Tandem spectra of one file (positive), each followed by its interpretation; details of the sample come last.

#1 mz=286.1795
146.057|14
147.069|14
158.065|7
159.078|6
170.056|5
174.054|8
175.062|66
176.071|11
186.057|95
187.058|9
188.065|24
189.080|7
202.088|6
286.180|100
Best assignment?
Likely formula C18H23NO2 ([M+H]+, ion C18H24NO2+). Likely class: Quinolines and derivatives. tR 357 s.
Possible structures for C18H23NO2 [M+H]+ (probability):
- 1-hydroxy-2-(non-1-en-1-yl)quinolin-4-one, CCCCCCCC=Cc1cc(=O)c2ccccc2n1O 0.30
- CCCCCCCC=Cc1[nH]c2ccccc2c(=O)c1O (in silico) 0.12
- not listed 0.58
Assigned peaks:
- 286.180 precursor
- 202.088 C12H12NO2+
- 186.057 C11H8NO2+
- 176.071 C10H10NO2+
- 174.054 C10H8NO2+

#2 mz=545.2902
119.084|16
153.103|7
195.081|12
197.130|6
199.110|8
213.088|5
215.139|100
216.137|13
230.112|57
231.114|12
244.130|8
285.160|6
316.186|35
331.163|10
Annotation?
Likely formula C23H40N6O9 ([M+H]+, ion C23H41N6O9+). Likely class: Carboxylic acids and derivatives. tR 114 s.
Possible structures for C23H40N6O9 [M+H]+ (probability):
- CC(C)C(NC(=O)C1CCCN1C(=O)C(NC(=O)C(CCC(N)=O)NC(=O)C(N)C(C)O)C(C)O)C(=O)O (in silico) 0.22
- not listed 0.78
Assigned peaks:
- 331.163 C13H23N4O6+
- 285.160 C17H21N2O2+
- 244.130 C10H18N3O4+
- 230.112 C9H16N3O4+
- 215.139 C10H19N2O3+
- 199.110 C14H15O+
- 195.081 C14H11O+
- 153.103 C8H13N2O+
- 119.084 C9H11+

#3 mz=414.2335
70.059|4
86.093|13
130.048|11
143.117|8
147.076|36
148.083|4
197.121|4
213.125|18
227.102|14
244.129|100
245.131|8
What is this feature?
Likely formula C18H31N5O6 ([M+H]+, ion C18H32N5O6+). Likely class: Polypeptides. tR 115 s.
Possible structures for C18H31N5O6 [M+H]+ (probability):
- CCC(C)C(NC(=O)CN)C(=O)N1CCCC1C(=O)NC(CCC(N)=O)C(=O)O (in silico) 0.11
- CC(C)CC(NC(=O)CN)C(=O)N1CCCC1C(=O)NC(CCC(N)=O)C(=O)O (in silico) 0.05
- not listed 0.84
Assigned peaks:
- 244.129 C10H18N3O4+
- 227.102 C10H15N2O4+
- 147.076 C5H11N2O3+
- 143.117 C7H15N2O+

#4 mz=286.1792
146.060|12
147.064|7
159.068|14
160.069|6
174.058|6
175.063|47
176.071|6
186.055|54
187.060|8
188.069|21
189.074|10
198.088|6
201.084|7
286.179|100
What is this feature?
Likely formula C18H23NO2 ([M+H]+, ion C18H24NO2+). Likely class: Quinolines and derivatives. tR 496 s.
Possible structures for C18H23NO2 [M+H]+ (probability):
- 1-hydroxy-2-(non-1-en-1-yl)quinolin-4-one, CCCCCCCC=Cc1cc(=O)c2ccccc2n1O 0.30
- CCCCCCCC=Cc1[nH]c2ccccc2c(=O)c1O (in silico) 0.12
- not listed 0.58
Assigned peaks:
- 286.179 precursor
- 188.069 C11H10NO2+
- 186.055 C11H8NO2+
- 176.071 C10H10NO2+
- 146.060 C9H8NO+

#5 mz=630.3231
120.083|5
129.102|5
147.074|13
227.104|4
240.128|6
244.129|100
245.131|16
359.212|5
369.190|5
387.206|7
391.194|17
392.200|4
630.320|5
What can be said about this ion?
Likely formula C30H43N7O8 ([M+H]+, ion C30H44N7O8+). Likely class: Polypeptides. tR 136 s.
Possible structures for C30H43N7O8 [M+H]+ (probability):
- NCCCCC(NC(=O)C1CCC(=O)N1)C(=O)NC(Cc1ccccc1)C(=O)N1CCCC1C(=O)NC(CCC(N)=O)C(=O)O (in silico) 0.23
- not listed 0.77
Assigned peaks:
- 630.320 precursor
- 240.128 C6H18N5O5+
- 129.102 C6H13N2O+

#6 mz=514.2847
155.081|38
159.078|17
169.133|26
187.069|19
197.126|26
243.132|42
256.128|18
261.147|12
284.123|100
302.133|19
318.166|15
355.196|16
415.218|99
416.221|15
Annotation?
Likely formula C23H39N5O8 ([M+H]+, ion C23H40N5O8+). tR 136 s.
Possible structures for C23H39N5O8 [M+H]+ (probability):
- CC(C)CC(NC(=O)C(CCC(=O)O)NC(=O)CNC(=O)C1CCCN1C(=O)C(N)C(C)C)C(=O)O (in silico) 0.07
- CCC(C)C(NC(=O)C(CCC(=O)O)NC(=O)CNC(=O)C1CCCN1C(=O)C(N)C(C)C)C(=O)O (in silico) 0.04
- not listed 0.89
Assigned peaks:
- 415.218 C18H31N4O7+
- 355.196 C16H27N4O5+
- 197.126 C5H17N4O4+
- 169.133 C9H17N2O+
- 159.078 C6H11N2O3+
- 155.081 C7H11N2O2+

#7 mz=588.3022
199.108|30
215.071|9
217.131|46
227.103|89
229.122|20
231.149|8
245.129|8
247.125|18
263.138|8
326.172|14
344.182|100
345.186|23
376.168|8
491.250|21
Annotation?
Likely formula C29H41N5O8 ([M+H]+, ion C29H42N5O8+). Likely class: Polypeptides. tR 166 s.
Possible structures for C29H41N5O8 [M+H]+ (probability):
- CC(C)C(NC(=O)C(CCC(=O)O)NC(=O)C1CCCN1C(=O)C(Cc1ccccc1)NC(=O)C1CCCN1)C(=O)O (in silico) 0.18
- CC(C)C(NC(=O)C(CCC(=O)O)NC(=O)C1CCCN1C(=O)C1CCCN1C(=O)C(N)Cc1ccccc1)C(=O)O (in silico) 0.03
- not listed 0.79
Assigned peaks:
- 491.250 C24H35N4O7+
- 376.168 C15H26N3O8+
- 263.138 C14H19N2O3+
- 247.125 C17H15N2+
- 245.129 C14H17N2O2+
- 231.149 C14H19N2O+
- 229.122 C15H17O2+
- 227.103 C10H15N2O4+
- 215.071 C13H11O3+
- 199.108 C9H15N2O3+

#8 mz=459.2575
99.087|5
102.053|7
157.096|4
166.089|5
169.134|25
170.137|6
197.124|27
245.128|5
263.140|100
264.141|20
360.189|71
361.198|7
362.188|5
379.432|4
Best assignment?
Likely formula C24H34N4O5 ([M+H]+, ion C24H35N4O5+). Likely class: Polypeptides. tR 151 s.
Possible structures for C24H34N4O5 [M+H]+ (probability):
- CC(C)C(N)C(=O)N1CCCC1C(=O)N1CCCC1C(=O)NC(Cc1ccccc1)C(=O)O (in silico) 0.23
- not listed 0.77
Assigned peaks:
- 362.188 C22H24N3O2+
- 360.189 C19H26N3O4+
- 263.140 C14H19N2O3+
- 245.128 C14H17N2O2+
- 197.124 C5H17N4O4+
- 169.134 C9H17N2O+
- 157.096 C7H13N2O2+

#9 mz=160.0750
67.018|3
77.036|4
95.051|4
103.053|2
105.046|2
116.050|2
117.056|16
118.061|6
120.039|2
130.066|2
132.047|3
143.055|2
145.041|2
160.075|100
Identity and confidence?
Likely formula C10H9NO ([M+H]+, ion C10H10NO+). tR 125 s.
Possible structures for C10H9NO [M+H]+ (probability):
- Hydroxymethylquinoline, Cc1cc(O)c2ccccc2n1 0.23
- 1-methyl-2-quinolinone, Cn1c(=O)ccc2ccccc21 0.06
- 2-methyl-1,4-benzoxazepine, CC1=CN=Cc2ccccc2O1 0.03
- not listed 0.68
Assigned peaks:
- 160.075 precursor
- 130.066 C9H8N+
- 116.050 C8H6N+
- 103.053 C8H7+
- 95.051 C6H7O+
- 67.018 C4H3O+

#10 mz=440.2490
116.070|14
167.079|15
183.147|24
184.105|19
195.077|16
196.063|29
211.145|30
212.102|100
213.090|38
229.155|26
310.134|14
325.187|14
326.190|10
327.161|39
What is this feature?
Likely formula C20H33N5O6 ([M+H]+, ion C20H34N5O6+). tR 125 s.
Possible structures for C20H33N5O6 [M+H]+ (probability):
- CC(C)CC(N)C(=O)N1CCCC1C(=O)NC(CC(N)=O)C(=O)N1CCCC1C(=O)O (in silico) 0.06
- CCC(C)C(N)C(=O)N1CCCC1C(=O)NC(CC(N)=O)C(=O)N1CCCC1C(=O)O (in silico) 0.04
- not listed 0.90
Assigned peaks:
- 326.190 C19H24N3O2+
- 325.187 C15H25N4O4+
- 229.155 C11H21N2O3+
- 213.090 C14H13O2+
- 212.102 C9H14N3O3+
- 211.145 C11H19N2O2+
- 195.077 C9H11N2O3+
- 116.070 C5H10NO2+

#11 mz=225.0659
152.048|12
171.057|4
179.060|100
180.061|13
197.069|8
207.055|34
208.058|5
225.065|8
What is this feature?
Best structure, with high confidence: phenazine-1-carboxylic acid, O=C(O)c1cccc2nc3ccccc3nc12 (C13H8N2O2, [M+H]+). Likely class: Diazanaphthalenes. tR 205 s.
Possible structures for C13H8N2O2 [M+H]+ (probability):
- phenazine-1-carboxylic acid, O=C(O)c1cccc2nc3ccccc3nc12 1.00
- not listed 0.00
Assigned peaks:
- 225.065 precursor
- 207.055 C13H7N2O+
- 197.069 C12H9N2O+
- 179.060 C12H7N2+
- 171.057 C10H7N2O+
- 152.048 C11H6N+

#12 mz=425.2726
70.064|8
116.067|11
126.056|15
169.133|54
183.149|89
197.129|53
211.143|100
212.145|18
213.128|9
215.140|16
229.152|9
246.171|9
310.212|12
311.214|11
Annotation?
Likely formula C21H36N4O5 ([M+H]+, ion C21H37N4O5+). tR 149 s.
Possible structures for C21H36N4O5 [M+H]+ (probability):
- CC(C)CC(N)C(=O)N1CCCC1C(=O)NC(C(=O)N1CCCC1C(=O)O)C(C)C (in silico) 0.14
- CCC(C)C(N)C(=O)N1CCCC1C(=O)NC(C(=O)N1CCCC1C(=O)O)C(C)C (in silico) 0.04
- not listed 0.82
Assigned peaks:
- 311.214 C20H27N2O+
- 310.212 C16H28N3O3+
- 246.171 C12H24NO4+
- 229.152 C11H21N2O3+
- 215.140 C10H19N2O3+
- 213.128 C15H17O+
- 197.129 C10H17N2O2+
- 183.149 C10H19N2O+
- 169.133 C9H17N2O+
- 126.056 C6H8NO2+
- 70.064 C4H8N+

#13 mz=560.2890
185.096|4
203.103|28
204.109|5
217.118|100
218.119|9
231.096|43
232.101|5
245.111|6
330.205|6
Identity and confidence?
Likely formula C24H41N5O10 ([M+H]+, ion C24H42N5O10+). tR 130 s.
Possible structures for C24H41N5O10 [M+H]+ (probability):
- CCC(C)C(NC(=O)C(CCC(=O)O)NC(=O)C(N)C(C)O)C(=O)N1CCCC1C(=O)NC(C(=O)O)C(C)O (in silico) 0.10
- CC(C)CC(NC(=O)C(CCC(=O)O)NC(=O)C(N)C(C)O)C(=O)N1CCCC1C(=O)NC(C(=O)O)C(C)O (in silico) 0.05
- not listed 0.85
Assigned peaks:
- 217.118 C9H17N2O4+
- 204.109 C6H14N5O3+
- 203.103 C8H15N2O4+
- 185.096 C13H13O+

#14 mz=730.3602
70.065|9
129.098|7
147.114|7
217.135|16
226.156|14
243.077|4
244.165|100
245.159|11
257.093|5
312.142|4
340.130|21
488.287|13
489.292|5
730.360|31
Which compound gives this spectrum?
Likely formula C35H51N7O8S ([M+H]+, ion C35H52N7O8S+). Likely class: Polypeptides. tR 163 s.
Possible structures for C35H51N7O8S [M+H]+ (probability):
- CSCCC(NC(=O)C1CCC(=O)N1)C(=O)N1CCCC1C(=O)NC(Cc1ccccc1)C(=O)N1CCCC1C(=O)NC(CCCCN)C(=O)O (in silico) 0.22
- not listed 0.78
Assigned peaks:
- 730.360 precursor
- 244.165 C11H22N3O3+
- 226.156 C11H20N3O2+
- 147.114 C6H15N2O2+
- 70.065 C4H8N+

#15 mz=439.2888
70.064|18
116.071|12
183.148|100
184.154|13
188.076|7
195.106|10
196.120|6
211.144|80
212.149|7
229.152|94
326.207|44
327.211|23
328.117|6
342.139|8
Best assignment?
Likely formula C22H38N4O5 ([M+H]+, ion C22H39N4O5+). tR 148 s.
Possible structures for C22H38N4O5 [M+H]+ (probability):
- CC(C)CC(N)C(=O)N1CCCC1C(=O)N1CCCC1C(=O)NC(CC(C)C)C(=O)O 0.09
- CCC(C)C(N)C(=O)N1CCCC1C(=O)N1CCCC1C(=O)NC(CC(C)C)C(=O)O (in silico) 0.07
- CCC(C)C(NC(=O)C1CCCN1C(=O)C1CCCN1C(=O)C(N)CC(C)C)C(=O)O (in silico) 0.04
- CCC(C)C(N)C(=O)N1CCCC1C(=O)N1CCCC1C(=O)NC(C(=O)O)C(C)CC (in silico) 0.04
- not listed 0.76
Assigned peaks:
- 327.211 C20H27N2O2+
- 326.207 C16H28N3O4+
- 229.152 C11H21N2O3+
- 211.144 C11H19N2O2+
- 183.148 C10H19N2O+
- 116.071 C5H10NO2+
- 70.064 C4H8N+

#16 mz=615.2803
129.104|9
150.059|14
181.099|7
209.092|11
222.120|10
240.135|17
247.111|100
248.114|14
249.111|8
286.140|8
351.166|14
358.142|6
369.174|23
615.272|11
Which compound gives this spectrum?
Likely formula C26H42N6O9S ([M+H]+, ion C26H43N6O9S+). tR 121 s.
Possible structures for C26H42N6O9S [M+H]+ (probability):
- CSCCC(NC(=O)C1CCCN1C(=O)C(CCC(=O)O)NC(=O)C(CCCCN)NC(=O)C1CCC(=O)N1)C(=O)O (in silico) 0.21
- not listed 0.79
Assigned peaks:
- 222.120 C6H16N5O4+
- 209.092 C10H13N2O3+
- 150.059 C5H12NO2S+

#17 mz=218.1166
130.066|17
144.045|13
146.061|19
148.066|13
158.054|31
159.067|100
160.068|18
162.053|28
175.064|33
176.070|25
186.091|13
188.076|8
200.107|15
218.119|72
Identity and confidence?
Likely formula C13H15NO2 ([M+H]+, ion C13H16NO2+). Likely class: Quinolines and derivatives. tR 184 s.
Possible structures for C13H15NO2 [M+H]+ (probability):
- 2-butyl-1-hydroxyquinolin-4-one, CCCCc1cc(=O)c2ccccc2n1O 0.15
- CC(C)Cc1cc(=O)c2ccccc2n1O (in silico) 0.06
- not listed 0.79
Assigned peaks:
- 200.107 C13H14NO+
- 186.091 C12H12NO+
- 176.070 C10H10NO2+
- 146.061 C9H8NO+
- 144.045 C9H6NO+
- 130.066 C9H8N+

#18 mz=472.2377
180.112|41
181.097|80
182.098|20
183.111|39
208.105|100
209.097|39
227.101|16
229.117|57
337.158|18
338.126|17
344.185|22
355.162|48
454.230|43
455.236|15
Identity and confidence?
Likely formula C20H33N5O8 ([M+H]+, ion C20H34N5O8+). tR 114 s.
Possible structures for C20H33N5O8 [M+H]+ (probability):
- CC(C)C(NC(=O)C(CCC(=O)O)NC(=O)C1CCCN1C(=O)C(N)CCC(N)=O)C(=O)O (in silico) 0.12
- not listed 0.88
Assigned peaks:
- 454.230 C20H32N5O7+
- 355.162 C15H23N4O6+
- 338.126 C16H20NO7+
- 337.158 C13H25N2O8+
- 229.117 C10H17N2O4+
- 209.097 C15H13O+
- 208.105 C5H14N5O4+
- 181.097 C9H13N2O2+
- 180.112 C9H14N3O+

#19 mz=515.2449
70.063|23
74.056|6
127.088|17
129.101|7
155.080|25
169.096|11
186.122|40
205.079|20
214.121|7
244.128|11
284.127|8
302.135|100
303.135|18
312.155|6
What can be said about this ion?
Likely formula C21H34N6O9 ([M+H]+, ion C21H35N6O9+). Likely class: Carboxylic acids and derivatives. tR 108 s.
Possible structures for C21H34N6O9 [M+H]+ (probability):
- CC(C)C(NC(=O)C(N)CC(N)=O)C(=O)N1CCCC1C(=O)NCC(=O)NC(CCC(=O)O)C(=O)O (in silico) 0.21
- not listed 0.79
Assigned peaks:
- 312.155 C14H22N3O5+
- 303.135 C16H19N2O4+
- 284.127 C12H18N3O5+
- 244.128 C10H18N3O4+
- 214.121 C14H16NO+
- 186.122 C8H16N3O2+
- 155.080 C7H11N2O2+
- 127.088 C6H11N2O+

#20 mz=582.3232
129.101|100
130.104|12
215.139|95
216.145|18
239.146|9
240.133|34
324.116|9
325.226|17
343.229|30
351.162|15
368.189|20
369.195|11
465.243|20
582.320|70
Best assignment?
Likely formula C26H43N7O8 ([M+H]+, ion C26H44N7O8+). tR 109 s.
Possible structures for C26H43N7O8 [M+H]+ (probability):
- CC(C)C(NC(=O)C1CCCN1C(=O)C(CCCCN)NC(=O)C(CCC(N)=O)NC(=O)C1CCC(=O)N1)C(=O)O (in silico) 0.17
- not listed 0.83
Assigned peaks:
- 582.320 precursor
- 351.162 C11H23N6O7+
- 215.139 C10H19N2O3+
- 129.101 C6H13N2O+

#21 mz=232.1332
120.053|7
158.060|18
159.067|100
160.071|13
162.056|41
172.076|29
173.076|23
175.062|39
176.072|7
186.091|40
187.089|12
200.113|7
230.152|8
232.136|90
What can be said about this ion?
Likely formula C14H17NO2 ([M+H]+, ion C14H18NO2+). Likely class: Quinolines and derivatives. tR 207 s.
Possible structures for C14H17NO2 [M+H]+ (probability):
- 1-hydroxy-2-pentylquinolin-4-one, CCCCCc1cc(=O)c2ccccc2n1O 0.50
- not listed 0.50
Assigned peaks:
- 232.136 precursor
- 186.091 C12H12NO+
- 176.072 C10H10NO2+
- 172.076 C11H10NO+
- 162.056 C9H8NO2+
- 158.060 C10H8NO+

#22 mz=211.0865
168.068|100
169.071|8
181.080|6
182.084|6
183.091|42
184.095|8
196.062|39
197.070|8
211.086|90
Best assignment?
Best structure, with high confidence: Pyocyanin, C[n+]1c2ccccc2nc2c([O-])cccc21 (C13H10N2O, [M+H]+). Likely class: Diazanaphthalenes. tR 111 s.
Possible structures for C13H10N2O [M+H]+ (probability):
- Pyocyanin, C[n+]1c2ccccc2nc2c([O-])cccc21 0.90
- not listed 0.10
Assigned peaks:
- 211.086 precursor
- 197.070 C12H9N2O+
- 183.091 C12H11N2+

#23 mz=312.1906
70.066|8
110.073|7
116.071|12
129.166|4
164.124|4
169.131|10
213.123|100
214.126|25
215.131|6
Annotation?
[M+H]+ of C15H25N3O4: Val-pro-pro, CC(C)C(N)C(=O)N1CCCC1C(=O)N1CCCC1C(=O)O, or an isomer much like it. Likely class: Polypeptides. tR 111 s.
Possible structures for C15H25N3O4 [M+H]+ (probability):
- Val-pro-pro, CC(C)C(N)C(=O)N1CCCC1C(=O)N1CCCC1C(=O)O 0.94
- not listed 0.06
Assigned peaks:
- 213.123 C10H17N2O3+
- 116.071 C5H10NO2+
- 70.066 C4H8N+

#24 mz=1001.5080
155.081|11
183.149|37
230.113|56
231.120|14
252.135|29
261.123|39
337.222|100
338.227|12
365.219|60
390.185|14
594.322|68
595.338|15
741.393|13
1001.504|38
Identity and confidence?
Likely formula C50H68N10O12 ([M+H]+, ion C50H69N10O12+). tR 174 s.
Possible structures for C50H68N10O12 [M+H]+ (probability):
- CCC(C)C(NC(=O)C1CCCN1C(=O)CNC(=O)C1CCCN1C(=O)C(Cc1ccccc1)NC(=O)C1CCCN1C(=O)C(N)Cc1ccc(O)cc1)C(=O)N1CCCC1C(=O)NC(CC(N)=O)C(=O)O 0.48
- not listed 0.52
Assigned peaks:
- 1001.504 precursor
- 183.149 C10H19N2O+

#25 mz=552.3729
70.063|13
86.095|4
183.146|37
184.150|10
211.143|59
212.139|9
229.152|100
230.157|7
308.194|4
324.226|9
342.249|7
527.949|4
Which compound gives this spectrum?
Likely formula C28H49N5O6 ([M+H]+, ion C28H50N5O6+). tR 186 s.
Possible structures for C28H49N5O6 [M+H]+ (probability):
- CC(C)CC(N)C(=O)N1CCCC1C(=O)NC(CC(C)C)C(=O)N1CCCC1C(=O)NC(CC(C)C)C(=O)O 0.33
- CCC(C)C(N)C(=O)N1CCCC1C(=O)NC(C(=O)N1CCCC1C(=O)NC(C(=O)O)C(C)CC)C(C)CC (in silico) 0.10
- not listed 0.57
Assigned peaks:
- 342.249 C16H32N5O3+
- 229.152 C11H21N2O3+
- 212.139 C10H18N3O2+
- 211.143 C11H19N2O2+
- 86.095 C5H12N+
- 70.063 C4H8N+

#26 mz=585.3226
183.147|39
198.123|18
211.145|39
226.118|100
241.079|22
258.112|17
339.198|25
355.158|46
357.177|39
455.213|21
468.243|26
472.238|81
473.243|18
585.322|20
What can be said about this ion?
Likely formula C26H44N6O9 ([M+H]+, ion C26H45N6O9+). tR 136 s.
Possible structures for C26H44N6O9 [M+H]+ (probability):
- CC(C)CC(N)C(=O)N1CCCC1C(=O)NC(CCC(N)=O)C(=O)NC(CCC(=O)O)C(=O)NC(C(=O)O)C(C)C (in silico) 0.11
- CCC(C)C(N)C(=O)N1CCCC1C(=O)NC(CCC(N)=O)C(=O)NC(CCC(=O)O)C(=O)NC(C(=O)O)C(C)C (in silico) 0.06
- not listed 0.83
Assigned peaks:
- 585.322 precursor
- 472.238 C20H34N5O8+
- 468.243 C21H34N5O7+
- 258.112 C15H16NO3+
- 226.118 C10H16N3O3+
- 211.145 C11H19N2O2+
- 198.123 C9H16N3O2+

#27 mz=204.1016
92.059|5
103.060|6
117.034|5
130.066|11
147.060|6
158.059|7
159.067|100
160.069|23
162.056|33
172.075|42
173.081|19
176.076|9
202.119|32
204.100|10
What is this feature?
Likely formula C12H13NO2 ([M+H]+, ion C12H14NO2+). Likely class: Quinolines and derivatives. tR 169 s.
Possible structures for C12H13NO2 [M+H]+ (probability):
- 1-hydroxy-2-propylquinolin-4-one, CCCc1cc(=O)c2ccccc2n1O 0.51
- not listed 0.49
Assigned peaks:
- 204.100 precursor
- 172.075 C11H10NO+
- 162.056 C9H8NO2+
- 158.059 C10H8NO+
- 130.066 C9H8N+
- 117.034 C8H5O+

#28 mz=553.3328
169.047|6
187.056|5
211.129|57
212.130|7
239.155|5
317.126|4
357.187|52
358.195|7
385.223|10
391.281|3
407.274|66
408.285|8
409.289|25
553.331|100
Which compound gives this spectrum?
Likely formula C28H50O9 ([M+Na]+, ion C28H50NaO9+). Likely class: Fatty Acyls. tR 336 s.
Possible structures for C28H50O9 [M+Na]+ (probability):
- CCCCCCC=CCC(CC(=O)OC(CCCCCCC)CC(=O)O)OC1OC(C)C(O)C(O)C1O 0.12
- CCCCCCCC=CC(CC(=O)O)OC(=O)CC(CCCCCCC)OC1OC(C)C(O)C(O)C1O (in silico) 0.11
- not listed 0.77
Assigned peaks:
- 553.331 precursor
- 409.289 C22H42NaO5+
- 407.274 C22H40NaO5+
- 391.281 C22H40NaO4+
- 317.126 C14H21O8+
- 211.129 C10H20NaO3+
- 169.047 C6H10NaO4+

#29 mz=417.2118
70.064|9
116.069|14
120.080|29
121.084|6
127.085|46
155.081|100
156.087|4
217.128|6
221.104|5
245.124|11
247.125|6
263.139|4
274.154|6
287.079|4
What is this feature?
Likely formula C21H28N4O5 ([M+H]+, ion C21H29N4O5+). Likely class: Polypeptides. tR 148 s.
Possible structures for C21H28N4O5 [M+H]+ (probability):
- NCC(=O)N1CCCC1C(=O)NC(Cc1ccccc1)C(=O)N1CCCC1C(=O)O (in silico) 0.18
- not listed 0.82
Assigned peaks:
- 287.079 C13H11N4O4+
- 274.154 C15H20N3O2+
- 263.139 C14H19N2O3+
- 245.124 C9H17N4O4+
- 221.104 C10H13N4O2+
- 217.128 C8H17N4O3+
- 155.081 C7H11N2O2+
- 127.085 C6H11N2O+
- 120.080 C8H10N+
- 70.064 C4H8N+

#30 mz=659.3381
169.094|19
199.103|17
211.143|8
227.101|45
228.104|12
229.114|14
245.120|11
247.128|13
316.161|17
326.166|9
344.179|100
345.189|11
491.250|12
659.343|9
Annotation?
Likely formula C32H46N6O9 ([M+H]+, ion C32H47N6O9+). Likely class: Carboxylic acids and derivatives. tR 161 s.
Possible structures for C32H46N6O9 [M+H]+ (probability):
- CC(N)C(=O)N1CCCC1C(=O)NC(Cc1ccccc1)C(=O)N1CCCC1C(=O)NC(CCC(=O)O)C(=O)NC(C(=O)O)C(C)C (in silico) 0.23
- not listed 0.77
Assigned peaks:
- 659.343 precursor
- 229.114 C5H17N4O6+
- 211.143 C11H19N2O2+
- 199.103 C4H15N4O5+

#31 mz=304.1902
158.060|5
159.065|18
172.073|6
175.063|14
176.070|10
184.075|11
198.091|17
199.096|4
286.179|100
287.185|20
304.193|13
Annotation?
The ion is C18H26NO3+. tR 242 s.
Assigned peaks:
- 304.193 precursor
- 286.179 C18H24NO2+
- 176.070 C10H10NO2+
- 158.060 C10H8NO+

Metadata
Species: Pseudomonas aeruginosa
Acquired on: microTOF LC
Genotype: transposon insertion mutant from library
Strain: PA14
Extract: ethyl acetate/methanol
Title: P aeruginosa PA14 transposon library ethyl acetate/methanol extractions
